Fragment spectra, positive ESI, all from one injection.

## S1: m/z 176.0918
mz = 84.0448; i = 100; assignment = C4H6NO+ loss of C3H8O3
mz = 160.0755; i = 43
mz = 72.0813; i = 38; assignment = C4H10N+
mz = 130.0863; i = 29; assignment = C6H12NO2+ loss of CH2O2
mz = 130.0499; i = 27; assignment = C5H8NO3+ loss of C2H6O
mz = 130.0323; i = 20
mz = 70.0657; i = 17; assignment = C4H8N+
mz = 56.0502; i = 11; assignment = C3H6N+
mz = 86.0063; i = 11
mz = 112.0217; i = 11
Result: C7H14NO4+; most likely C7H13NO4 as [M+H]+. No structure assigned. Class: Carboxylic acids and derivatives. tR 29 s.
Structure candidates for C7H13NO4 [M+H]+, most likely first: Poly(gamma-ethyl L-glutamate), CCOC(=O)CCC(N)C(=O)O: 0.13; not listed: 0.87

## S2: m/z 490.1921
mz = 120.0808; i = 100; assignment = C8H10N+
mz = 166.0860; i = 52; assignment = C9H12NO2+
mz = 310.1278; i = 30; assignment = C15H20NO6+
mz = 70.0657; i = 27; assignment = C4H8N+
mz = 84.0813; i = 21; assignment = C5H10N+
mz = 184.0733; i = 17; assignment = C9H12O4+•
mz = 85.0289; i = 16; assignment = C4H5O2+
mz = 86.0969; i = 15; assignment = C5H12N+
mz = 97.0285; i = 15; assignment = C5H5O2+
mz = 129.1021; i = 14
Result: C21H32NO12+; most likely C21H31NO12 as [M+H]+. No structure assigned. tR 37 s.

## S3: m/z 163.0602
mz = 103.0392; i = 100; assignment = C4H7O3+ loss of C2H4O2
mz = 85.0288; i = 96; assignment = C4H5O2+ loss of C2H6O3
mz = 145.0493; i = 74; assignment = C6H9O4+ loss of H2O
mz = 60.0814; i = 64
mz = 69.0340; i = 53; assignment = C4H5O+ loss of C2H6O4
mz = 99.0443; i = 50; assignment = C5H7O2+ loss of CH2O2 + H2O
mz = 117.0547; i = 45; assignment = C5H9O3+ loss of CH2O2
mz = 84.9600; i = 42
mz = 127.0389; i = 34; assignment = C6H7O3+ loss of 2 H2O
mz = 81.0339; i = 32; assignment = C5H5O+ loss of CH6O4
Result: Composition C6H11O5+; not identified further. tR 51 s.

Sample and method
Source: Mus musculus
Mass spectrometer: Q Exactive Plus
Treatment: uninfected, no treatment
Health: healthy
Method: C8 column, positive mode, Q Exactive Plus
Strain: C3H/HeJ
Time: 17 days after infection
Material: liver
Dataset: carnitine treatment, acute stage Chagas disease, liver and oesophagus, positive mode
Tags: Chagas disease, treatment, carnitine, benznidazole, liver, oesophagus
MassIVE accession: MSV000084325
